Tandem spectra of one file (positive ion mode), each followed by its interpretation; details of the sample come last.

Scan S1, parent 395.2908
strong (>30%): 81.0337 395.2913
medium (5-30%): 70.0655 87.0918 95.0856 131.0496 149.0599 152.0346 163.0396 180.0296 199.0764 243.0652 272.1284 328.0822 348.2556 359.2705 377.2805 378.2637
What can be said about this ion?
Ion C22H39N2O4+, likely [M+H]+ of C22H38N2O4; structure open. Observed at 225 s.
Annotated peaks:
- 70.0655 C4H8N+
- 81.0337 C5H5O+
- 87.0918 C4H11N2+
- 95.0856 C7H11+
- 131.0496 C9H7O+
- 149.0599 C9H9O2+
- 152.0346 C7H6NO3+
- 163.0396 C9H7O3+
- 180.0296 C8H6NO4+
- 199.0764 C13H11O2+
- 359.2705 C22H35N2O2+
- 377.2805 C22H37N2O3+
- 378.2637 C22H36NO4+
- 395.2913 precursor

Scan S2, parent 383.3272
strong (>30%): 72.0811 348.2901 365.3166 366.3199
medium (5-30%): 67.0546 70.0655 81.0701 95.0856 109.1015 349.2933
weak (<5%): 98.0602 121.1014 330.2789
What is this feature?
Ion C22H43N2O3+, likely [M+H]+ of C22H42N2O3; structure open. Observed at 235 s.
Annotated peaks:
- 67.0546 C5H7+
- 70.0655 C4H8N+
- 72.0811 C4H10N+
- 81.0701 C6H9+
- 95.0856 C7H11+
- 98.0602 C5H8NO+
- 109.1015 C8H13+
- 121.1014 C9H13+
- 330.2789 C22H36NO+
- 348.2901 C22H38NO2+
- 365.3166 C22H41N2O2+

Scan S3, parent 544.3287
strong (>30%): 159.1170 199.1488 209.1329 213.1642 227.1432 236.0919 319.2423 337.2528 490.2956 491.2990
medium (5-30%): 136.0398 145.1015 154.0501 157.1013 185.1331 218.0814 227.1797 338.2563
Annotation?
Ion C31H46NO7+, likely [M+H]+ of C31H45NO7; structure open. Likely class: Steroids and steroid derivatives. Observed at 267 s.
Annotated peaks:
- 136.0398 C7H6NO2+
- 145.1015 C11H13+
- 154.0501 C7H8NO3+
- 157.1013 C12H13+
- 159.1170 C12H15+
- 185.1331 C14H17+
- 199.1488 C15H19+
- 209.1329 C16H17+
- 213.1642 C16H21+
- 218.0814 C12H12NO3+
- 227.1432 C16H19O+
- 227.1797 C17H23+
- 236.0919 C12H14NO4+
- 319.2423 C24H31+
- 337.2528 C24H33O+
- 490.2956 C31H40NO4+
Candidates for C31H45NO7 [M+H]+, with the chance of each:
- 0.17 CC(CCC(=O)Nc1ccc(O)c(C(=O)O)c1)C1CCC2C3C(O)CC4CC(O)CCC4(C)C3CC(O)C12C (in silico)
- 0.83 not listed

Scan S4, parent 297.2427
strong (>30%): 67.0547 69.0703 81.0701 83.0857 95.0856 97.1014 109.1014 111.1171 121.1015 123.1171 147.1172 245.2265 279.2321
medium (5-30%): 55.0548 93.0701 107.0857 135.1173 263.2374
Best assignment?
Composition C18H33O3+; not identified further. Observed at 276 s.
Annotated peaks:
- 55.0548 C4H7+
- 67.0547 C5H7+
- 69.0703 C5H9+
- 81.0701 C6H9+
- 83.0857 C6H11+
- 93.0701 C7H9+
- 95.0856 C7H11+
- 97.1014 C7H13+
- 107.0857 C8H11+
- 109.1014 C8H13+
- 111.1171 C8H15+
- 121.1015 C9H13+
- 123.1171 C9H15+
- 135.1173 C10H15+
- 147.1172 C11H15+
- 279.2321 C18H31O2+

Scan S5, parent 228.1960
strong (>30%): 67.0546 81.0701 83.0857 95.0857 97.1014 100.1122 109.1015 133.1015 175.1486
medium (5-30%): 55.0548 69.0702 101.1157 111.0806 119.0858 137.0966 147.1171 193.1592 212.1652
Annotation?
Composition C13H26NO2+; not identified further. Observed at 277 s.
Annotated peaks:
- 55.0548 C4H7+
- 67.0546 C5H7+
- 69.0702 C5H9+
- 81.0701 C6H9+
- 83.0857 C6H11+
- 95.0857 C7H11+
- 97.1014 C7H13+
- 100.1122 C6H14N+
- 109.1015 C8H13+
- 111.0806 C7H11O+
- 119.0858 C9H11+
- 133.1015 C10H13+
- 147.1171 C11H15+
- 175.1486 C13H19+
- 193.1592 C13H21O+
- 212.1652 C12H22NO2+

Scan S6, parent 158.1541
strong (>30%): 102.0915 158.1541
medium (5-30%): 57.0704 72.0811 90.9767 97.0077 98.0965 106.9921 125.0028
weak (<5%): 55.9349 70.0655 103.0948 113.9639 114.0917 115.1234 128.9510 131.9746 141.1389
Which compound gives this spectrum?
Composition C9H20NO+; not identified further. Observed at 244 s.
Annotated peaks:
- 57.0704 C4H9+
- 70.0655 C4H8N+
- 72.0811 C4H10N+
- 98.0965 C6H12N+
- 102.0915 C5H12NO+
- 114.0917 C6H12NO+
- 158.1541 precursor

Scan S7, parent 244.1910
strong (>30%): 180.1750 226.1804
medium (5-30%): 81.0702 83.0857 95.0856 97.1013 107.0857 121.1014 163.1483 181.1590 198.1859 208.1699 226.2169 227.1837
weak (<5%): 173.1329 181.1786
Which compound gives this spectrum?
Ion C13H26NO3+, likely [M+H]+ of C13H25NO3; structure open. Likely class: Fatty Acyls. Observed at 227 s.
Annotated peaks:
- 81.0702 C6H9+
- 83.0857 C6H11+
- 95.0856 C7H11+
- 97.1013 C7H13+
- 107.0857 C8H11+
- 121.1014 C9H13+
- 163.1483 C12H19+
- 173.1329 C13H17+
- 180.1750 C12H22N+
- 181.1590 C12H21O+
- 198.1859 C12H24NO+
- 208.1699 C13H22NO+
- 226.1804 C13H24NO2+
Candidates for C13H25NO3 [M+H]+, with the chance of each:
- 0.21 13-amino-13-oxotridecanoic acid, NC(=O)CCCCCCCCCCCC(=O)O (in silico)
- 0.79 not listed

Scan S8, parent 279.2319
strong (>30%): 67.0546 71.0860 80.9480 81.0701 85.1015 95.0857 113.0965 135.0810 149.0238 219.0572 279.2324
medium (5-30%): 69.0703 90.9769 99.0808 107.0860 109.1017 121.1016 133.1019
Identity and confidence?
Composition C18H31O2+; not identified further. Likely class: Fatty Acyls. Observed at 288 s.
Annotated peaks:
- 67.0546 C5H7+
- 69.0703 C5H9+
- 71.0860 C5H11+
- 81.0701 C6H9+
- 85.1015 C6H13+
- 95.0857 C7H11+
- 99.0808 C6H11O+
- 107.0860 C8H11+
- 109.1017 C8H13+
- 113.0965 C7H13O+
- 121.1016 C9H13+
- 133.1019 C10H13+
- 135.0810 C9H11O+
- 279.2324 precursor

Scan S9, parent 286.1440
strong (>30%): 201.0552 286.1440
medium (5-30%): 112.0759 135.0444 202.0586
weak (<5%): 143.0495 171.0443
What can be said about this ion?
C17H19NO3, seen as [M+H]+. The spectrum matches Piperine, O=C(C=CC=Cc1ccc2c(c1)OCO2)N1CCCCC1 (MSI level 2). (Alkaloids and derivatives). Observed at 276 s.
Annotated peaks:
- 112.0759 C6H10NO+ (piece *C(=O)N1CCCCC1)
- 135.0444 C8H7O2+
- 143.0495 C10H7O+
- 171.0443 C11H7O2+
- 201.0552 C12H9O3+ (piece *C(=O)C=CC=Cc1ccc2c(c1)OCO2)
- 286.1440 precursor

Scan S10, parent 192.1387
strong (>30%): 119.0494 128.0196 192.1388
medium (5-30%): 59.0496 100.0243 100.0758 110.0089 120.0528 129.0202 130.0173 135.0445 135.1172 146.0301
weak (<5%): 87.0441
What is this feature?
Composition C12H18NO+; not identified further. Likely class: Benzene and substituted derivatives. Observed at 237 s.
Annotated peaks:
- 59.0496 C3H7O+
- 100.0758 C5H10NO+
- 119.0494 C8H7O+
- 135.1172 C10H15+
- 192.1388 precursor

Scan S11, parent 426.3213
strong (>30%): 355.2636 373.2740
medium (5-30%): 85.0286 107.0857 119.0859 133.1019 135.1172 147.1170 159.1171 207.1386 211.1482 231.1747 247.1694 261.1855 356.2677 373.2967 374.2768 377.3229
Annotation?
C24H40O5, [M+NH4]+: cholic acid or an isomer (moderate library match). C(=O)(O)CCC(C)C1CCC2C3C(O)CC4CC(O)CCC4(C)C3CC(O)C12C. Belongs to Lipids and lipid-like molecules > Steroids and steroid derivatives. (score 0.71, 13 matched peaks). Observed at 230 s.
Annotated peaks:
- 107.0857 C8H11+
- 119.0859 C9H11+
- 133.1019 C10H13+
- 135.1172 C10H15+
- 147.1170 C11H15+
- 159.1171 C12H15+
- 355.2636 C24H35O2+
- 373.2740 C24H37O3+

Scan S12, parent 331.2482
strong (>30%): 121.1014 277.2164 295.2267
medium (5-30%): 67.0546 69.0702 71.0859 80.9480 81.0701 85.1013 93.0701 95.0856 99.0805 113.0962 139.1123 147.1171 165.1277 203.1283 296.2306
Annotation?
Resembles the [M+H]+ spectrum of FA 18:1;O2 (m/z 315.2530); the precursor differs by +O. Formula C18H34O5, [M+H]+. The link is tentative. Observed at 245 s.
Annotated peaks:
- 67.0546 C5H7+
- 69.0702 C5H9+
- 71.0859 C5H11+
- 81.0701 C6H9+
- 85.1013 C6H13+
- 93.0701 C7H9+
- 95.0856 C7H11+
- 99.0805 C6H11O+
- 113.0962 C7H13O+
- 121.1014 C9H13+
- 139.1123 C9H15O+
- 147.1171 C11H15+
- 165.1277 C11H17O+
- 203.1283 C10H19O4+
- 277.2164 C18H29O2+
- 295.2267 C18H31O3+

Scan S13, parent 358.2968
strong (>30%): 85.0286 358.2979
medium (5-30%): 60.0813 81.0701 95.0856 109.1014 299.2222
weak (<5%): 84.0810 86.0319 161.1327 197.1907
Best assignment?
CAR 13:0, C20H39NO4, [M+H]+; acylcarnitine by its class-specific fragments. Observed at 276 s.
Annotated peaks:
- 60.0813 C3H10N+
- 81.0701 C6H9+
- 84.0810 C5H10N+
- 85.0286 C4H5O2+
- 95.0856 C7H11+
- 109.1014 C8H13+
- 161.1327 C12H17+
- 197.1907 C13H25O+
- 299.2222 C17H31O4+
- 358.2979 precursor

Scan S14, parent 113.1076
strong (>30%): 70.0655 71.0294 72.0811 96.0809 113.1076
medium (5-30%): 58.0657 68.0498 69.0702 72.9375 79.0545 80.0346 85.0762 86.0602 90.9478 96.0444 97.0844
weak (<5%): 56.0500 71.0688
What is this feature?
Composition C6H13N2+; not identified further. Observed at 284 s.
Annotated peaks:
- 56.0500 C3H6N+
- 58.0657 C3H8N+
- 68.0498 C4H6N+
- 69.0702 C5H9+
- 70.0655 C4H8N+
- 72.0811 C4H10N+
- 85.0762 C4H9N2+
- 96.0809 C6H10N+
- 113.1076 precursor

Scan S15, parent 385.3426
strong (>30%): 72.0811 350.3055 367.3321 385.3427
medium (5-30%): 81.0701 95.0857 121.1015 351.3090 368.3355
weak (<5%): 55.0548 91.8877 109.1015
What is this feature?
Ion C22H45N2O3+, likely [M+H]+ of C22H44N2O3; structure open. Observed at 247 s.
Annotated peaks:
- 55.0548 C4H7+
- 72.0811 C4H10N+
- 81.0701 C6H9+
- 95.0857 C7H11+
- 109.1015 C8H13+
- 121.1015 C9H13+
- 350.3055 C22H40NO2+
- 367.3321 C22H43N2O2+
- 385.3427 precursor

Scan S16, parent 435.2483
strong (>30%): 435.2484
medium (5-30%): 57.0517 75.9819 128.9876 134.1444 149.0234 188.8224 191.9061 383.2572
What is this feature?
Not annotated. Observed at 271 s.

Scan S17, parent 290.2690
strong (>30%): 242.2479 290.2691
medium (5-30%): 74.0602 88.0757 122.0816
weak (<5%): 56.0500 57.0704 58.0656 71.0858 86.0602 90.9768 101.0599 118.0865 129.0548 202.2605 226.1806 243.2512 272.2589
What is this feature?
Composition C16H36NO3+; not identified further. Likely class: Organonitrogen compounds. Observed at 255 s.
Annotated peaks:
- 56.0500 C3H6N+
- 57.0704 C4H9+
- 58.0656 C3H8N+
- 71.0858 C5H11+
- 74.0602 C3H8NO+
- 86.0602 C4H8NO+
- 88.0757 C4H10NO+
- 101.0599 C5H9O2+
- 118.0865 C5H12NO2+
- 122.0816 C4H12NO3+
- 242.2479 C15H32NO+
- 272.2589 C16H34NO2+
- 290.2691 precursor

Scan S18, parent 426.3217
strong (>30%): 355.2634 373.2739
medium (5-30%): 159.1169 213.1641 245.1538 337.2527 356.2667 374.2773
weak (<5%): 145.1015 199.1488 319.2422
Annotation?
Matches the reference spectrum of cholic acid. Formula C24H40O5, ion [M+NH4]+, structure CC(CCC(=O)O)C1CCC2C3C(O)CC4CC(O)CCC4(C)C3CC(O)C12C. Compound class: Lipids and lipid-like molecules > Steroids and steroid derivatives. Observed at 257 s.
Annotated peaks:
- 145.1015 C11H13+
- 159.1169 C12H15+
- 199.1488 C15H19+
- 213.1641 C16H21+
- 337.2527 C24H33O+
- 355.2634 C24H35O2+
- 373.2739 C24H37O3+

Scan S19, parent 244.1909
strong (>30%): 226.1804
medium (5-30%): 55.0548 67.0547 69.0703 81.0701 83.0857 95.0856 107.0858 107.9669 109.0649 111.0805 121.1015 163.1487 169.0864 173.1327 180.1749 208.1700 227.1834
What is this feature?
Ion C13H26NO3+, likely [M+H]+ of C13H25NO3; structure open. Likely class: Fatty Acyls. Observed at 263 s.
Annotated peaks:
- 55.0548 C4H7+
- 67.0547 C5H7+
- 69.0703 C5H9+
- 81.0701 C6H9+
- 83.0857 C6H11+
- 95.0856 C7H11+
- 107.0858 C8H11+
- 109.0649 C7H9O+
- 111.0805 C7H11O+
- 121.1015 C9H13+
- 163.1487 C12H19+
- 173.1327 C13H17+
- 180.1749 C12H22N+
- 208.1700 C13H22NO+
- 226.1804 C13H24NO2+
Candidates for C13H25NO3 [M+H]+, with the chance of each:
- 0.21 13-amino-13-oxotridecanoic acid, NC(=O)CCCCCCCCCCCC(=O)O (in silico)
- 0.79 not listed

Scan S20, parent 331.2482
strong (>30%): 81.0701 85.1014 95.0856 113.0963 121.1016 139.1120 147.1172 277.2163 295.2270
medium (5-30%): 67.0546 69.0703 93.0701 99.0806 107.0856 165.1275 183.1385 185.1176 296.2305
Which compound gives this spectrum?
Level 3: related to FA 18:1;O2, with +O (+15.9949 Da). Formula C18H34O5, [M+H]+. The scaffold is a hypothesis. Observed at 265 s.
Annotated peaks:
- 67.0546 C5H7+
- 69.0703 C5H9+
- 81.0701 C6H9+
- 85.1014 C6H13+
- 93.0701 C7H9+
- 95.0856 C7H11+
- 99.0806 C6H11O+
- 107.0856 C8H11+
- 113.0963 C7H13O+
- 121.1016 C9H13+
- 139.1120 C9H15O+
- 147.1172 C11H15+
- 165.1275 C11H17O+
- 183.1385 C11H19O2+
- 277.2163 C18H29O2+
- 295.2270 C18H31O3+

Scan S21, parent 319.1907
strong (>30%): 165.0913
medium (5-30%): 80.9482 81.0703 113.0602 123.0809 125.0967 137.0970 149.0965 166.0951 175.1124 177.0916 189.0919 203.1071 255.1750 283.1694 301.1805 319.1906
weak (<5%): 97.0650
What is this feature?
Composition C19H27O4+; not identified further. Observed at 258 s.
Annotated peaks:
- 81.0703 C6H9+
- 97.0650 C6H9O+
- 113.0602 C6H9O2+
- 123.0809 C8H11O+
- 125.0967 C8H13O+
- 137.0970 C9H13O+
- 149.0965 C10H13O+
- 165.0913 C10H13O2+
- 175.1124 C12H15O+
- 177.0916 C11H13O2+
- 189.0919 C12H13O2+
- 203.1071 C13H15O2+
- 255.1750 C18H23O+
- 283.1694 C19H23O2+
- 301.1805 C19H25O3+
- 319.1906 precursor

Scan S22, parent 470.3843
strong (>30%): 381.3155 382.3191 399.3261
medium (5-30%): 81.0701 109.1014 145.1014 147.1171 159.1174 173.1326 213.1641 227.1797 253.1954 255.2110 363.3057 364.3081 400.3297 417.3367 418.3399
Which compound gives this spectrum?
Ion C27H52NO5+, likely [M+NH4]+ of C27H48O5; structure open. Likely class: Steroids and steroid derivatives. Observed at 261 s.
Annotated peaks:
- 81.0701 C6H9+
- 109.1014 C8H13+
- 145.1014 C11H13+
- 147.1171 C11H15+
- 159.1174 C12H15+
- 173.1326 C13H17+
- 213.1641 C16H21+
- 227.1797 C17H23+
- 253.1954 C19H25+
- 255.2110 C19H27+
- 381.3155 C27H41O+
- 399.3261 C27H43O2+
- 417.3367 C27H45O3+
Candidates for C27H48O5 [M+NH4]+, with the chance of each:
- 0.14 5beta-Bufol, CC(CCCC(C)(O)CO)C1CCC2C3C(O)CC4CC(O)CCC4(C)C3CC(O)C12C
- 0.08 5b-Cholestane-3a,7a,12a,24,25-pentol, CC(CCC(O)C(C)(C)O)C1CCC2C3C(O)CC4CC(O)CCC4(C)C3CC(O)C12C
- 0.05 5b-Cholestane-3a,7a,12a,23R,25-pentol, CC(CC(O)CC(C)(C)O)C1CCC2C3C(O)CC4CC(O)CCC4(C)C3CC(O)C12C
- 0.04 5beta-cholestane-3alpha,7alpha,12alpha,24,26-pentol, CC(CO)C(O)CCC(C)C1CCC2C3C(O)CC4CC(O)CCC4(C)C3CC(O)C12C
- 0.69 not listed

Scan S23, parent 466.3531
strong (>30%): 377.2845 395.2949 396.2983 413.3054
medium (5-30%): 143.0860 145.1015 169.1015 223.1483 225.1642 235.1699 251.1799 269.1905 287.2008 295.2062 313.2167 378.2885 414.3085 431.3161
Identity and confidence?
Ion C27H48NO5+, likely [M+NH4]+ of C27H44O5; structure open. Likely class: Steroids and steroid derivatives. Observed at 284 s.
Annotated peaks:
- 143.0860 C11H11+
- 145.1015 C11H13+
- 169.1015 C13H13+
- 223.1483 C17H19+
- 225.1642 C17H21+
- 235.1699 C15H23O2+
- 251.1799 C19H23+
- 377.2845 C27H37O+
- 395.2949 C27H39O2+
- 413.3054 C27H41O3+
- 431.3161 C27H43O4+
Candidates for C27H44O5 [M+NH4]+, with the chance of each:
- 0.15 3alpha,12alpha-Dihydroxy-7-oxo-5beta-cholestan-26-oic acid, CC(CCCC(C)C1CCC2C3C(=O)CC4CC(O)CCC4(C)C3CC(O)C12C)C(=O)O
- 0.04 CC1(C)CCC(C(C)(O)C2CCC3(O)C4=CCC5CC(O)C(O)CC5(C)C4CCC23C)O1
- 0.81 not listed

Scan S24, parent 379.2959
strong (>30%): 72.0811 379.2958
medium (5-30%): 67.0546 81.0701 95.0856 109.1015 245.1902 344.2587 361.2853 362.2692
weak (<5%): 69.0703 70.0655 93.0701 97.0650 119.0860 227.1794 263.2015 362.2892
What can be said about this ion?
Ion C22H39N2O3+, likely [M+H]+ of C22H38N2O3; structure open. Observed at 229 s.
Annotated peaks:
- 67.0546 C5H7+
- 69.0703 C5H9+
- 70.0655 C4H8N+
- 72.0811 C4H10N+
- 81.0701 C6H9+
- 93.0701 C7H9+
- 95.0856 C7H11+
- 97.0650 C6H9O+
- 109.1015 C8H13+
- 119.0860 C9H11+
- 245.1902 C17H25O+
- 263.2015 C17H27O2+
- 344.2587 C22H34NO2+
- 361.2853 C22H37N2O2+
- 362.2692 C22H36NO3+
- 379.2958 precursor

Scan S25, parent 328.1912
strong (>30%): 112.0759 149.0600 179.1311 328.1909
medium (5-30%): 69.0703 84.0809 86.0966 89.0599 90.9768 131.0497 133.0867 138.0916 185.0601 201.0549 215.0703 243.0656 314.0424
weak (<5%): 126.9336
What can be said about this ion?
Composition C20H26NO3+; not identified further. Observed at 264 s.
Annotated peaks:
- 69.0703 C5H9+
- 84.0809 C5H10N+
- 86.0966 C5H12N+
- 112.0759 C6H10NO+
- 131.0497 C9H7O+
- 138.0916 C8H12NO+
- 149.0600 C9H9O2+
- 179.1311 C11H17NO+•
- 185.0601 C12H9O2+
- 201.0549 C12H9O3+
- 215.0703 C13H11O3+
- 328.1909 precursor

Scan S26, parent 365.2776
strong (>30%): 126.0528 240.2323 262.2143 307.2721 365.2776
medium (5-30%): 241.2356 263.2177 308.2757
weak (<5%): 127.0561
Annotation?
[M+Na]+ of C19H38N2O3: Lauramidopropyl betaine, CCCCCCCCCCCC(=O)NCCC[N+](C)(C)CC(=O)[O-], or an isomer much like it. Likely class: Carboxylic acids and derivatives. Observed at 254 s.
Annotated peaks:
- 126.0528 C4H9NNaO2+
- 240.2323 C15H30NO+
- 262.2143 C15H29NNaO+
- 307.2721 C17H36N2NaO+
- 365.2776 precursor
Candidates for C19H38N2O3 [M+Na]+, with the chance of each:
- 0.93 Lauramidopropyl betaine, CCCCCCCCCCCC(=O)NCCC[N+](C)(C)CC(=O)[O-]
- 0.07 not listed

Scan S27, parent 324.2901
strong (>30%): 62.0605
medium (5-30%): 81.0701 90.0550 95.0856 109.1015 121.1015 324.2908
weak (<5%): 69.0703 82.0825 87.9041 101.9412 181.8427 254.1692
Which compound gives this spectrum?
Lipid: NAE 18:2 (C20H37NO2, [M+H]+). Observed at 294 s.
Annotated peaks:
- 62.0605 C2H8NO+
- 69.0703 C5H9+
- 81.0701 C6H9+
- 90.0550 C3H8NO2+
- 95.0856 C7H11+
- 109.1015 C8H13+
- 121.1015 C9H13+
- 324.2908 precursor

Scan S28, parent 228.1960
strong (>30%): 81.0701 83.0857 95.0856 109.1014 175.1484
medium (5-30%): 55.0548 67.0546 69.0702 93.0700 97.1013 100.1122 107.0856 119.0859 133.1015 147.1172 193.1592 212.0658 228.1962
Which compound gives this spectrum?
Composition C13H26NO2+; not identified further. Likely class: Fatty Acyls. Observed at 244 s.
Annotated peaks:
- 55.0548 C4H7+
- 67.0546 C5H7+
- 69.0702 C5H9+
- 81.0701 C6H9+
- 83.0857 C6H11+
- 93.0700 C7H9+
- 95.0856 C7H11+
- 97.1013 C7H13+
- 100.1122 C6H14N+
- 107.0856 C8H11+
- 109.1014 C8H13+
- 119.0859 C9H11+
- 133.1015 C10H13+
- 147.1172 C11H15+
- 175.1484 C13H19+
- 193.1592 C13H21O+
- 228.1962 precursor

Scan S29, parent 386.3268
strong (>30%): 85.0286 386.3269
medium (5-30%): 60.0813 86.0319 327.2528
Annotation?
[M+H]+ of CAR 15:0, C22H43NO4 (rule-based lipid annotation). Observed at 294 s.
Annotated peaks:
- 60.0813 C3H10N+
- 85.0286 C4H5O2+
- 327.2528 C19H35O4+
- 386.3269 precursor

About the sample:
Organism: Homo sapiens
Instrument: Q Exactive
Preparation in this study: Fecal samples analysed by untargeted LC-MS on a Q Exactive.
Clinical group: inflammatory bowel disease
Material: feces
Dataset: IBD Stool Samples Metabolomics
Tags: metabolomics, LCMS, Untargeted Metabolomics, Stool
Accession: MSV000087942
